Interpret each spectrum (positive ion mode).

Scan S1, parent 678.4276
59.0496=0.082 (C3H7O+);87.0442=0.220 (C4H7O2+);89.0599=0.335 (C4H9O2+);101.0599=0.097 (C5H9O2+);103.0391=1.000 (C4H7O3+);117.0550=0.109 (C5H9O3+);133.0859=0.210;147.0654=0.057 (C6H11O4+);678.4287=0.124 (precursor)
C30H64NO15+; most likely C30H60O15 as [M+NH4]+. No structure assigned. Class: Carboxylic acids and derivatives. Observed at 4.9 min.
Chance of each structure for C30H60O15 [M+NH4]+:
- CC(C)(C)OC(=O)COCCOCCOCCOCCOCCOCCOCCOCCOCCOCCOCCOCCO (16%)
- COC(=O)COCCOCCOCCOCCOCCOCCOCCOCCOCCOCCOCCOCCOC(C)C (8%)
- other (76%)

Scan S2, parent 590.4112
59.0497=0.209 (C3H7O+);87.0442=0.095 (C4H7O2+);89.0598=1.000 (C4H9O2+);101.0598=0.065 (C5H9O2+);103.0754=0.136 (C5H11O2+);133.0860=0.524;147.1015=0.134 (C7H15O3+);177.1122=0.100;191.1278=0.050 (C9H19O4+);573.3849=0.120 (C27H57O12+ (NH3 lost));590.4120=0.330 (precursor)
C27H60NO12+; most likely C27H56O12 as [M+NH4]+. No structure assigned. Class: Organooxygen compounds. Observed at 4.9 min.

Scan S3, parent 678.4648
59.0497=0.430 (C3H7O+);73.0287=0.139 (C3H5O2+);87.0442=0.159 (C4H7O2+);89.0598=1.000 (C4H9O2+);101.0598=0.139 (C5H9O2+);103.0754=0.250 (C5H11O2+);133.0860=0.427;147.1016=0.207 (C7H15O3+);177.1124=0.063;191.1277=0.053 (C9H19O4+);661.4365=0.043 (C31H65O14+ (NH3 lost));678.4647=0.204 (precursor)
C31H68NO14+; most likely C31H64O14 as [M+NH4]+. No structure assigned. Class: Organooxygen compounds. Observed at 5.0 min.

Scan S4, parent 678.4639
59.0496=0.149 (C3H7O+);87.0442=0.140 (C4H7O2+);89.0599=1.000 (C4H9O2+);101.0599=0.070 (C5H9O2+);103.0754=0.092 (C5H11O2+);133.0860=0.564;147.1018=0.079 (C7H15O3+);177.1124=0.108;661.4376=0.047 (C31H65O14+ (NH3 lost));678.4644=0.209 (precursor)
C31H68NO14+; most likely C31H64O14 as [M+NH4]+. No structure assigned. Class: Organooxygen compounds. Observed at 5.1 min.

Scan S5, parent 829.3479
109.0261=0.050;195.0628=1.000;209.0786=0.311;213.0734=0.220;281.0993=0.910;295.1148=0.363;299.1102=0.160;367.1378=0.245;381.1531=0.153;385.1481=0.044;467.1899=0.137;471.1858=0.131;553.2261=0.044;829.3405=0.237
Unknown. Observed at 9.1 min.

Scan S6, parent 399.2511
55.0548=0.195 (C4H7+);57.0704=0.503 (C4H9+);59.0497=0.055 (C3H7O+);83.0857=0.245 (C6H11+);98.9842=0.112 (H4O4P+);101.0962=0.312 (C6H13O+);143.0106=0.105 (C2H8O5P+);199.0731=0.917 (C6H16O5P+);299.1617=1.000 (C12H28O6P+ (C6H12O lost));399.2510=0.923 (precursor)
[M+H]+ of Tri(butoxyethyl)phosphate (C18H39O7P); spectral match. CCCCOCCOP(=O)(OCCOCCCC)OCCOCCCC. Class: Organic phosphoric acids and derivatives. Observed at 9.4 min.

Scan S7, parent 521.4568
55.0548=0.069 (C4H7+);57.0704=0.192 (C4H9+);67.0546=0.150 (C5H7+);69.0703=0.171 (C5H9+);71.0859=0.176 (C5H11+);79.0544=0.029 (C6H7+);81.0701=0.239 (C6H9+);83.0857=0.125 (C6H11+);85.1014=0.084 (C6H13+);93.0699=0.055 (C7H9+);95.0856=0.294 (C7H11+);97.1013=0.125 (C7H13+);107.0857=0.045 (C8H11+);109.1012=0.125 (C8H13+);111.1168=0.047 (C8H15+);121.1013=0.093 (C9H13+);123.1169=0.075 (C9H15+);135.1168=0.077 (C10H15+);137.1326=0.035 (C10H17+);149.1327=0.020 (C11H17+);211.2061=0.046 (C14H27O+);219.2118=0.021 (C16H27+);237.2209=0.035 (C16H29O+);447.3463=0.024;521.4562=1.000 (precursor)
C33H61O4+; most likely C33H62O5 as [M+H-H2O]+. No structure assigned. Class: Glycerolipids. Observed at 10.0 min.

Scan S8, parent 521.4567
55.0548=0.065 (C4H7+);57.0704=0.194 (C4H9+);67.0546=0.106 (C5H7+);69.0703=0.163 (C5H9+);71.0859=0.165 (C5H11+);79.0546=0.038 (C6H7+);81.0701=0.205 (C6H9+);83.0857=0.111 (C6H11+);85.1013=0.081 (C6H13+);93.0699=0.051 (C7H9+);95.0856=0.307 (C7H11+);97.1013=0.109 (C7H13+);107.0858=0.047 (C8H11+);109.1013=0.114 (C8H13+);111.1169=0.054 (C8H15+);121.1014=0.070 (C9H13+);123.1169=0.069 (C9H15+);135.1167=0.062 (C10H15+);137.1324=0.031 (C10H17+);149.1326=0.022 (C11H17+);211.2059=0.043 (C14H27O+);237.2213=0.040 (C16H29O+);521.4563=1.000 (precursor)
C33H61O4+; most likely C33H62O5 as [M+H-H2O]+. No structure assigned. Class: Glycerolipids. Observed at 10.2 min.

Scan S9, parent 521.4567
55.0548=0.061 (C4H7+);57.0704=0.192 (C4H9+);67.0547=0.144 (C5H7+);69.0703=0.170 (C5H9+);71.0859=0.160 (C5H11+);79.0544=0.029 (C6H7+);81.0701=0.234 (C6H9+);83.0857=0.123 (C6H11+);85.1014=0.097 (C6H13+);93.0701=0.052 (C7H9+);95.0856=0.272 (C7H11+);97.1013=0.100 (C7H13+);107.0855=0.029 (C8H11+);109.1013=0.112 (C8H13+);111.1168=0.048 (C8H15+);121.1014=0.096 (C9H13+);123.1168=0.063 (C9H15+);135.1170=0.069 (C10H15+);137.1328=0.038 (C10H17+);149.1326=0.020 (C11H17+);211.2061=0.042 (C14H27O+);237.2212=0.029 (C16H29O+);521.4562=1.000 (precursor)
C33H61O4+; most likely C33H62O5 as [M+H-H2O]+. No structure assigned. Class: Glycerolipids. Observed at 10.2 min.

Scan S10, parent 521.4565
55.0548=0.086 (C4H7+);57.0704=0.215 (C4H9+);67.0547=0.137 (C5H7+);69.0703=0.199 (C5H9+);71.0859=0.147 (C5H11+);79.0544=0.035 (C6H7+);81.0702=0.221 (C6H9+);83.0858=0.138 (C6H11+);85.1014=0.096 (C6H13+);93.0701=0.053 (C7H9+);95.0857=0.246 (C7H11+);97.1014=0.121 (C7H13+);107.0856=0.039 (C8H11+);109.1013=0.126 (C8H13+);111.0806=0.010 (C7H11O+);111.1169=0.048 (C8H15+);121.1013=0.084 (C9H13+);123.1167=0.085 (C9H15+);135.1171=0.071 (C10H15+);137.1325=0.031 (C10H17+);149.1321=0.026 (C11H17+);211.2055=0.045 (C14H27O+);219.2112=0.021 (C16H27+);237.2213=0.033 (C16H29O+);447.3467=0.021;521.4564=1.000 (precursor)
C33H61O4+; most likely C33H62O5 as [M+H-H2O]+. No structure assigned. Class: Glycerolipids. Observed at 10.3 min.

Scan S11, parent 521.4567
55.0548=0.071 (C4H7+);57.0704=0.187 (C4H9+);67.0547=0.150 (C5H7+);69.0703=0.176 (C5H9+);71.0859=0.180 (C5H11+);79.0545=0.029 (C6H7+);81.0701=0.200 (C6H9+);83.0858=0.125 (C6H11+);85.1014=0.113 (C6H13+);93.0700=0.049 (C7H9+);95.0856=0.271 (C7H11+);97.1013=0.104 (C7H13+);107.0857=0.035 (C8H11+);109.1013=0.123 (C8H13+);111.1170=0.041 (C8H15+);121.1014=0.076 (C9H13+);123.1172=0.070 (C9H15+);135.1167=0.066 (C10H15+);137.1328=0.033 (C10H17+);149.1328=0.031 (C11H17+);211.2061=0.059 (C14H27O+);237.2217=0.032 (C16H29O+);521.4565=1.000 (precursor)
C33H61O4+; most likely C33H62O5 as [M+H-H2O]+. No structure assigned. Class: Glycerolipids. Observed at 10.4 min.

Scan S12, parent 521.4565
55.0548=0.073 (C4H7+);57.0704=0.189 (C4H9+);67.0547=0.132 (C5H7+);69.0703=0.167 (C5H9+);71.0859=0.162 (C5H11+);79.0544=0.018 (C6H7+);81.0701=0.213 (C6H9+);83.0857=0.107 (C6H11+);85.1014=0.088 (C6H13+);93.0700=0.058 (C7H9+);95.0856=0.299 (C7H11+);97.1011=0.083 (C7H13+);107.0857=0.038 (C8H11+);109.1014=0.152 (C8H13+);111.1171=0.051 (C8H15+);121.1013=0.058 (C9H13+);123.1170=0.087 (C9H15+);135.1173=0.062 (C10H15+);137.1328=0.020 (C10H17+);149.1325=0.016 (C11H17+);211.2057=0.045 (C14H27O+);237.2207=0.019 (C16H29O+);283.2639=0.116 (C18H35O2+);521.4571=1.000 (precursor)
C33H61O4+; most likely C33H62O5 as [M+H-H2O]+. No structure assigned. Class: Glycerolipids. Observed at 10.4 min.

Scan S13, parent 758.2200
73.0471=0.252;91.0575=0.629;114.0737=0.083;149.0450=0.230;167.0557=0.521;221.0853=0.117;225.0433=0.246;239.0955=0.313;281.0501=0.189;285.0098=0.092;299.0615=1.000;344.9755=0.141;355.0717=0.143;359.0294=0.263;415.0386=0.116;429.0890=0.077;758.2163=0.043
No confident match or formula. Observed at 10.8 min.

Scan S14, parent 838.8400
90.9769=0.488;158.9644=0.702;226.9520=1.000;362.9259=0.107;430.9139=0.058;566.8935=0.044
No confident match or formula. Observed at 11.4 min.

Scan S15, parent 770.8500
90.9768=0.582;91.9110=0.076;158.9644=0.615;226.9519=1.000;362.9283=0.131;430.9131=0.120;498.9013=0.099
No confident match or formula. Observed at 11.5 min.

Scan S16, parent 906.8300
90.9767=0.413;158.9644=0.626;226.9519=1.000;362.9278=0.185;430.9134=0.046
Unassigned. Observed at 11.6 min.

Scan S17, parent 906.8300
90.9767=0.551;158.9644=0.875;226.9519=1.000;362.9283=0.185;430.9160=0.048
Unknown. Observed at 11.6 min.

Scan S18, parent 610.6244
57.0705=0.050 (C4H9+);74.0971=0.059 (C4H12N+);91.9128=0.098;101.8555=0.044;191.0893=0.042;255.2328=0.217 (C16H31O2+);281.2966=0.077 (C18H37N2+);282.2801=0.543 (C18H36NO+);283.2628=1.000 (C18H35O2+);299.3058=0.078 (C18H39N2O+);309.3263=0.090 (C20H41N2+);310.3111=0.437 (C20H40NO+);311.2951=0.091 (C20H39O2+);319.1375=0.051;327.3387=0.095 (C20H43N2O+);565.5686=0.445 (C36H73N2O2+ (C2H7N lost))
Composition C38H80N3O2+; not identified further. Another ion of the same compound would help confirm this. Observed at 11.7 min.

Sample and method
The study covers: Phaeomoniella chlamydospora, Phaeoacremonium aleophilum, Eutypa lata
Instrument: Q Exactive
Material: fungal culture extract
Data set: Fungal Siderophores
